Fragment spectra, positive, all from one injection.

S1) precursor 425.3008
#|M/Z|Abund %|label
1|83.049|6|C5H7O+
2|84.081|33|C5H10N+
3|95.086|3|C7H11+
4|111.044|56|C6H7O2+
5|130.086|9|C6H12NO2+
6|147.114|2|
7|153.091|11|C9H13O2+
8|163.149|4|C12H19+
9|181.087|3|C10H13O3+
10|219.175|6|C15H23O+
11|251.201|32|C16H27O2+ (loss of C7H14N2O3)
12|279.197|12|
13|407.292|34|C23H39N2O4+ (loss of H2O)
14|425.301|100|precursor
Call: Best ion formula, uncertain: C23H41N2O5+. Elutes at 9.0 min.

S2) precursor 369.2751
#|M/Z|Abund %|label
1|81.070|3|
2|84.081|13|C5H10N+
3|93.070|3|
4|97.065|17|C6H9O+
5|99.044|3|
6|107.086|4|
7|113.060|15|C6H9O2+
8|125.060|100|C7H9O2+
9|126.063|7|
10|130.087|3|
11|147.114|4|
12|223.170|23|C14H23O2+ (loss of C6H14N2O2)
13|351.265|24|C20H35N2O3+ (loss of H2O)
14|369.276|47|precursor
Call: Ion C20H37N2O4+, likely [M+H]+ of C20H36N2O4; structure open. Elutes at 8.5 min.

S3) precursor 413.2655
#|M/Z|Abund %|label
1|84.081|80|C5H10N+
2|85.084|4|
3|97.101|4|C7H13+
4|127.086|7|C6H11N2O+
5|130.086|31|C6H12NO2+
6|147.113|20|C6H15N2O2+
7|148.117|2|
8|165.101|2|
9|167.143|24|C11H19O+
10|221.154|7|C14H21O2+ (loss of C7H16N2O4)
11|331.238|3|
12|350.234|7|
13|395.255|23|C21H35N2O5+ (loss of H2O)
14|413.265|100|precursor
Call: Ion C21H37N2O6+, likely [M+H]+ of C21H36N2O6; structure open. Class: Carboxylic acids and derivatives. Elutes at 7.7 min.

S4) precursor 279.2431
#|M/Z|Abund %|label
1|121.076|2|C7H9N2+ (loss of C10H22O)
2|134.060|3|C8H8NO+ (loss of C9H23N)
3|135.092|4|C8H11N2+ (loss of C9H20O)
4|136.100|3|C8H12N2+•
5|148.100|21|C9H12N2+•
6|149.107|8|C9H13N2+ (loss of C8H18O)
7|162.091|4|
8|165.103|5|C9H13N2O+ (loss of C8H18)
9|166.110|13|C9H14N2O+•
10|174.092|3|
11|176.108|2|
12|192.102|2|
13|261.233|32|C17H29N2+ (loss of H2O)
14|279.244|100|precursor
Call: Ion C17H31N2O+; neutral C17H30N2O, RDBE 4; structure open. Elutes at 8.4 min.

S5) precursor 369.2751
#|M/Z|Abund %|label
1|84.081|5|C5H10N+
2|97.065|17|C6H9O+
3|99.044|3|
4|107.086|4|C8H11+
5|113.060|17|C6H9O2+
6|125.060|100|C7H9O2+
7|147.114|3|
8|163.149|5|C12H19+
9|223.170|24|C14H23O2+ (loss of C6H14N2O2)
10|351.265|9|C20H35N2O3+ (loss of H2O)
11|369.276|83|precursor
Call: Ion C20H37N2O4+, likely [M+H]+ of C20H36N2O4; structure open. Elutes at 8.2 min.

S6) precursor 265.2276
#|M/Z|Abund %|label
1|84.044|46|C4H6NO+ (loss of C12H23N)
2|95.086|5|C7H11+ (loss of C9H18N2O)
3|108.081|7|C7H10N+ (loss of C9H19NO)
4|120.081|47|C8H10N+ (loss of C8H19NO)
5|136.076|8|C8H10NO+ (loss of C8H19N)
6|150.092|48|C9H12NO+ (loss of C7H17N)
7|166.087|24|
8|248.201|100|C16H26NO+ (loss of NH3)
9|265.228|53|precursor
Call: Best ion formula, uncertain: C16H29N2O+. Elutes at 8.2 min.

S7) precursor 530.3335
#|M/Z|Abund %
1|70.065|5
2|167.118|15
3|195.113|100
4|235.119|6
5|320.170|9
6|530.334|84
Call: Unassigned. Elutes at 8.8 min.

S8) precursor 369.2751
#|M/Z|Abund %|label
1|84.081|14|C5H10N+
2|97.065|14|C6H9O+
3|107.086|4|C8H11+
4|113.060|12|C6H9O2+
5|125.060|100|C7H9O2+
6|147.113|4|
7|223.171|28|
8|351.265|25|C20H35N2O3+ (loss of H2O)
9|369.276|63|precursor
Call: Ion C20H37N2O4+, likely [M+H]+ of C20H36N2O4; structure open. Elutes at 8.4 min.

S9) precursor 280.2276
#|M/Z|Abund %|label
1|71.049|6|C4H7O+
2|99.044|59|C5H7O2+ (loss of C12H23N)
3|109.101|5|C8H13+ (loss of C9H17NO2)
4|120.082|4|C8H10N+ (loss of C9H20O2)
5|166.086|4|C9H12NO2+ (loss of C8H18)
6|182.191|14|C12H24N+ (loss of C5H6O2)
7|280.227|100|precursor
Call: The ion is C17H30NO2+. Elutes at 9.0 min.

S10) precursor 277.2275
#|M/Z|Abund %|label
1|133.076|11|C8H9N2+ (loss of C9H20O)
2|134.083|5|C8H10N2+•
3|147.092|29|C9H11N2+ (loss of C8H18O)
4|148.099|10|C9H12N2+•
5|161.108|7|C10H13N2+ (loss of C7H16O)
6|162.115|7|C10H14N2+•
7|165.103|17|C9H13N2O+ (loss of C8H16)
8|166.110|12|C9H14N2O+•
9|173.108|5|
10|175.124|7|C11H15N2+ (loss of C6H14O)
11|191.119|6|C11H15N2O+ (loss of C6H14)
12|192.126|5|C11H16N2O+•
13|259.217|8|C17H27N2+ (loss of H2O)
14|277.228|100|precursor
Call: The ion is C17H29N2O+. Elutes at 8.5 min.

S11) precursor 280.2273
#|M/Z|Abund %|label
1|71.048|8|
2|83.049|5|C5H7O+ (loss of C12H23NO)
3|99.044|59|C5H7O2+ (loss of C12H23N)
4|109.101|3|C8H13+ (loss of C9H17NO2)
5|120.081|4|C8H10N+ (loss of C9H20O2)
6|150.092|3|C9H12NO+ (loss of C8H18O)
7|182.191|12|C12H24N+ (loss of C5H6O2)
8|280.227|100|precursor
Call: The ion is C17H30NO2+. Elutes at 9.0 min.

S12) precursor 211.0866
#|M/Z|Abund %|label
1|86.097|2|
2|115.054|4|C9H7+ (loss of C4H4N2O)
3|140.050|2|C10H6N+ (loss of C3H5NO)
4|167.061|10|C11H7N2+ (loss of C2H4O)
5|169.077|53|C11H9N2+ (loss of C2H2O)
6|193.076|44|C13H9N2+ (loss of H2O)
7|211.087|100|precursor
Call: C13H10N2O, seen as [M+H]+; assigned to 1-acetyl beta carboline, CC(=O)c1nccc2c1[nH]c1ccccc12. Class: Harmala alkaloids. Elutes at 7.6 min.
Chance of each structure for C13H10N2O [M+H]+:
- 1-acetyl beta carboline, CC(=O)c1nccc2c1[nH]c1ccccc12 (0.92)
- something else (0.08)

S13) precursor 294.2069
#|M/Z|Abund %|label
1|136.075|5|C8H10NO+ (loss of C9H18O2)
2|164.071|19|C9H10NO2+ (loss of C8H18O)
3|183.089|20|C9H13NO3+•
4|294.207|100|precursor
Call: The ion is C17H28NO3+. Elutes at 8.1 min.

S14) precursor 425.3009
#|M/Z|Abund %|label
1|84.081|15|C5H10N+
2|93.070|3|C7H9+
3|107.086|4|C8H11+
4|111.044|71|C6H7O2+
5|130.087|4|C6H12NO2+
6|135.081|3|
7|153.091|11|C9H13O2+
8|163.148|4|C12H19+
9|181.087|3|
10|233.191|4|C16H25O+ (loss of C7H16N2O4)
11|251.201|27|C16H27O2+ (loss of C7H14N2O3)
12|279.196|7|C17H27O3+ (loss of C6H14N2O2)
13|407.290|7|C23H39N2O4+ (loss of H2O)
14|425.301|100|precursor
Call: Best ion formula, uncertain: C23H41N2O5+. Elutes at 8.7 min.

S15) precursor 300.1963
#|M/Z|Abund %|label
1|144.081|7|C10H10N+ (loss of C9H16O2)
2|173.084|39|C11H11NO+•
3|174.088|6|
4|186.091|19|C12H12NO+ (loss of C7H14O)
5|197.084|6|C13H11NO+•
6|211.101|2|
7|215.094|2|
8|224.108|2|
9|282.186|3|C19H24NO+ (loss of H2O)
10|300.196|100|precursor
Call: Ion C19H26NO2+, likely [M+H]+ of C19H25NO2; structure open. Class: Quinolines and derivatives. Elutes at 9.1 min.
Chance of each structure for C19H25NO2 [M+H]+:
- 1-hydroxy-3-methyl-2-[(E)-non-2-enyl]quinolin-4-one, CCCCCCC=CCc1c(C)c(=O)c2ccccc2n1O (0.30)
- 2-[(E)-1-hydroxynon-2-enyl]-3-methyl-1H-quinolin-4-one, CCCCCCC=CC(O)c1[nH]c2ccccc2c(=O)c1C (0.05)
- CCCCCCC(=O)CCc1[nH]c2ccccc2c(=O)c1C (in silico) (0.03)
- something else (0.62)

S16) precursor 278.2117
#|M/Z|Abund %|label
1|106.066|2|C7H8N+ (loss of C10H20O2)
2|122.060|2|C7H8NO+ (loss of C10H20O)
3|134.061|9|C8H8NO+ (loss of C9H20O)
4|148.076|43|C9H10NO+ (loss of C8H18O)
5|153.079|3|
6|162.092|10|C10H12NO+ (loss of C7H16O)
7|167.095|12|C9H13NO2+•
8|174.092|7|
9|176.107|4|C11H14NO+ (loss of C6H14O)
10|180.102|2|C10H14NO2+ (loss of C7H14)
11|192.103|5|C11H14NO2+ (loss of C6H14)
12|260.203|15|
13|262.218|3|
14|278.213|100|precursor
Call: The ion is C17H28NO2+. Elutes at 8.4 min.

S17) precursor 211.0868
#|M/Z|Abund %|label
1|70.065|3|
2|115.055|4|C9H7+ (loss of C4H4N2O)
3|140.050|3|C10H6N+ (loss of C3H5NO)
4|167.061|9|C11H7N2+ (loss of C2H4O)
5|169.077|48|C11H9N2+ (loss of C2H2O)
6|193.077|41|C13H9N2+ (loss of H2O)
7|211.087|100|precursor
Call: C13H10N2O, seen as [M+H]+; assigned to 1-acetyl beta carboline, CC(=O)c1nccc2c1[nH]c1ccccc12. Class: Harmala alkaloids. Elutes at 7.6 min.
Chance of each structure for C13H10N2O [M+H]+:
- 1-acetyl beta carboline, CC(=O)c1nccc2c1[nH]c1ccccc12 (0.92)
- something else (0.08)

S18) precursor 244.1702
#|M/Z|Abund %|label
1|144.081|7|C10H10N+ (loss of C6H12O)
2|159.068|7|C10H9NO+•
3|173.084|45|C11H11NO+•
4|186.091|5|C12H12NO+ (loss of C4H10)
5|244.170|100|precursor
Call: Ion C16H22NO+, likely [M+H]+ of C16H21NO; structure open. Class: Quinolines and derivatives. Elutes at 8.8 min.
Chance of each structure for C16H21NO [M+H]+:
- 2-hexyl-1-methylquinolin-4-one, CCCCCCc1cc(=O)c2ccccc2n1C (0.17)
- 3-hexyl-2-methyl-1H-quinolin-4-one, CCCCCCc1c(C)[nH]c2ccccc2c1=O (0.06)
- 2-hexyl-3-methyl-1H-quinolin-4-one, CCCCCCc1[nH]c2ccccc2c(=O)c1C (in silico) (0.06)
- something else (0.71)

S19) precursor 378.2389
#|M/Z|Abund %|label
1|70.065|6|C4H8N+
2|93.070|5|C7H9+
3|97.065|21|C6H9O+
4|110.072|29|C5H8N3+
5|125.060|100|C7H9O2+
6|156.077|31|C6H10N3O2+
7|316.240|14|
8|360.229|24|C20H30N3O3+ (loss of H2O)
9|378.240|52|precursor
Call: Ion C20H32N3O4+, likely [M+H]+ of C20H31N3O4; structure open. Class: Carboxylic acids and derivatives. Elutes at 8.2 min.

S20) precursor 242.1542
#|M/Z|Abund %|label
1|130.066|3|C9H8N+ (loss of C7H12O)
2|159.069|46|C10H9NO+•
3|173.084|14|C11H11NO+•
4|184.077|12|
5|198.093|9|
6|242.155|100|precursor
Call: The ion is C16H20NO+. Class: Quinolines and derivatives. Elutes at 8.3 min.

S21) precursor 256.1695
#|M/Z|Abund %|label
1|130.065|2|C9H8N+ (loss of C8H14O)
2|144.081|11|C10H10N+ (loss of C7H12O)
3|173.084|52|C11H11NO+•
4|174.088|9|
5|184.076|14|C12H10NO+ (loss of C5H12)
6|186.091|7|C12H12NO+ (loss of C5H10)
7|198.092|10|C13H12NO+ (loss of C4H10)
8|212.107|4|C14H14NO+ (loss of C3H8)
9|256.170|100|precursor
Call: C17H21NO, seen as [M+H]+. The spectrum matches 2-(2-Heptenyl)-3-methyl-4-quinolinol, CCCCC=CCc1[nH]c2ccccc2c(=O)c1C (MSI level 2). Compound class: Organoheterocyclic compounds / Quinolines and derivatives. Elutes at 9.2 min.

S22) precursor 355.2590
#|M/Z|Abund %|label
1|84.080|57|C5H10N+
2|97.101|4|C7H13+
3|130.086|42|C6H12NO2+
4|137.097|4|C9H13O+
5|147.113|45|C6H15N2O2+
6|167.143|4|C11H19O+ (loss of C8H16N2O3)
7|209.154|9|C13H21O2+ (loss of C6H14N2O2)
8|355.259|100|precursor
Call: Ion C19H35N2O4+, likely [M+H]+ of C19H34N2O4; structure open. Class: Carboxylic acids and derivatives. Elutes at 7.7 min.

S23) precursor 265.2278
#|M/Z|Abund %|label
1|81.070|3|
2|84.044|38|C4H6NO+ (loss of C12H23N)
3|93.069|3|
4|95.086|3|
5|105.070|3|
6|108.081|5|C7H10N+ (loss of C9H19NO)
7|120.081|39|C8H10N+ (loss of C8H19NO)
8|122.096|4|C8H12N+ (loss of C8H17NO)
9|136.076|8|C8H10NO+ (loss of C8H19N)
10|150.092|53|C9H12NO+ (loss of C7H17N)
11|166.087|18|
12|248.201|100|C16H26NO+ (loss of NH3)
13|265.228|61|precursor
Call: Best ion formula, uncertain: C16H29N2O+. Elutes at 8.1 min.

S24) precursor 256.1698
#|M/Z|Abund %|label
1|144.081|9|C10H10N+ (loss of C7H12O)
2|173.084|47|C11H11NO+•
3|174.088|8|
4|184.076|13|C12H10NO+ (loss of C5H12)
5|186.091|6|C12H12NO+ (loss of C5H10)
6|198.092|10|C13H12NO+ (loss of C4H10)
7|212.108|3|C14H14NO+ (loss of C3H8)
8|256.170|100|precursor
Call: [M+H]+ of 2-(2-Heptenyl)-3-methyl-4-quinolinol (C17H21NO); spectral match. CCCCC=CCc1[nH]c2ccccc2c(=O)c1C. (Organoheterocyclic compounds > Quinolines and derivatives). Elutes at 9.2 min.

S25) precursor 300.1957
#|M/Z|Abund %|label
1|144.081|4|C10H10N+ (loss of C9H16O2)
2|173.084|28|C11H11NO+•
3|174.089|5|
4|186.091|16|C12H12NO+ (loss of C7H14O)
5|282.186|3|C19H24NO+ (loss of H2O)
6|300.196|100|precursor
Call: Ion C19H26NO2+, likely [M+H]+ of C19H25NO2; structure open. Class: Quinolines and derivatives. Elutes at 9.0 min.
Chance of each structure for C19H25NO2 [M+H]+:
- 1-hydroxy-3-methyl-2-[(E)-non-2-enyl]quinolin-4-one, CCCCCCC=CCc1c(C)c(=O)c2ccccc2n1O (0.30)
- 2-[(E)-1-hydroxynon-2-enyl]-3-methyl-1H-quinolin-4-one, CCCCCCC=CC(O)c1[nH]c2ccccc2c(=O)c1C (0.05)
- CCCCCCC(=O)CCc1[nH]c2ccccc2c(=O)c1C (in silico) (0.03)
- something else (0.62)

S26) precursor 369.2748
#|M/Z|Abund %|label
1|79.054|3|
2|84.081|6|C5H10N+
3|93.070|4|
4|97.065|18|C6H9O+
5|99.044|3|
6|107.086|4|C8H11+
7|113.060|17|C6H9O2+
8|125.060|100|C7H9O2+
9|126.064|7|
10|147.114|3|
11|163.149|3|
12|223.170|20|C14H23O2+ (loss of C6H14N2O2)
13|351.265|7|C20H35N2O3+ (loss of H2O)
14|369.276|75|precursor
Call: Ion C20H37N2O4+, likely [M+H]+ of C20H36N2O4; structure open. Elutes at 8.2 min.

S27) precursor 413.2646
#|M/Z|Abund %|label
1|84.080|91|C5H10N+
2|95.085|3|
3|97.100|4|C7H13+
4|127.086|10|C6H11N2O+
5|130.086|33|C6H12NO2+
6|147.113|21|C6H15N2O2+
7|167.143|22|C11H19O+
8|221.154|7|C14H21O2+ (loss of C7H16N2O4)
9|331.238|4|C20H31N2O2+ (loss of CH6O4)
10|349.249|8|C20H33N2O3+ (loss of CH2O2 + H2O)
11|395.254|25|C21H35N2O5+ (loss of H2O)
12|396.257|5|
13|413.264|100|precursor
Call: Ion C21H37N2O6+, likely [M+H]+ of C21H36N2O6; structure open. Class: Carboxylic acids and derivatives. Elutes at 7.7 min.

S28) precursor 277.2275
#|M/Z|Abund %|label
1|121.076|5|C7H9N2+ (loss of C10H20O)
2|133.077|12|C8H9N2+ (loss of C9H20O)
3|134.083|5|C8H10N2+•
4|147.092|31|C9H11N2+ (loss of C8H18O)
5|148.099|11|C9H12N2+•
6|161.108|8|C10H13N2+ (loss of C7H16O)
7|162.115|8|C10H14N2+•
8|165.103|17|C9H13N2O+ (loss of C8H16)
9|166.110|12|C9H14N2O+•
10|175.123|7|C11H15N2+ (loss of C6H14O)
11|191.119|6|C11H15N2O+ (loss of C6H14)
12|192.126|5|C11H16N2O+•
13|259.218|9|
14|277.228|100|precursor
Call: The ion is C17H29N2O+. Elutes at 8.5 min.

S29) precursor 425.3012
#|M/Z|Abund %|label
1|83.049|7|C5H7O+
2|84.081|15|C5H10N+
3|107.086|5|C8H11+
4|111.044|67|C6H7O2+
5|130.087|3|C6H12NO2+
6|153.091|10|C9H13O2+
7|181.086|3|C10H13O3+
8|251.201|28|C16H27O2+ (loss of C7H14N2O3)
9|279.196|7|C17H27O3+ (loss of C6H14N2O2)
10|407.291|8|C23H39N2O4+ (loss of H2O)
11|425.301|100|precursor
Call: Best ion formula, uncertain: C23H41N2O5+. Elutes at 8.8 min.

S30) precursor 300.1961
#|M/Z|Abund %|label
1|144.081|7|C10H10N+ (loss of C9H16O2)
2|159.068|1|
3|173.084|37|C11H11NO+•
4|174.089|5|
5|186.092|19|C12H12NO+ (loss of C7H14O)
6|188.105|2|
7|197.084|7|C13H11NO+•
8|211.099|2|
9|215.095|2|
10|224.108|2|
11|230.118|2|C14H16NO2+ (loss of C5H10)
12|282.186|3|
13|298.182|1|
14|300.196|100|precursor
Call: Ion C19H26NO2+, likely [M+H]+ of C19H25NO2; structure open. Class: Quinolines and derivatives. Elutes at 9.1 min.
Chance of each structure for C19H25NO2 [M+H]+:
- 1-hydroxy-3-methyl-2-[(E)-non-2-enyl]quinolin-4-one, CCCCCCC=CCc1c(C)c(=O)c2ccccc2n1O (0.30)
- 2-[(E)-1-hydroxynon-2-enyl]-3-methyl-1H-quinolin-4-one, CCCCCCC=CC(O)c1[nH]c2ccccc2c(=O)c1C (0.05)
- CCCCCCC(=O)CCc1[nH]c2ccccc2c(=O)c1C (in silico) (0.03)
- something else (0.62)

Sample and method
Species: Burkholderia thailandensis
MS platform: impact II
Preparation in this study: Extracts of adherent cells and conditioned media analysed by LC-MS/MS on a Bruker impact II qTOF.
Strain: E264
Material: bacterial culture extract
Title: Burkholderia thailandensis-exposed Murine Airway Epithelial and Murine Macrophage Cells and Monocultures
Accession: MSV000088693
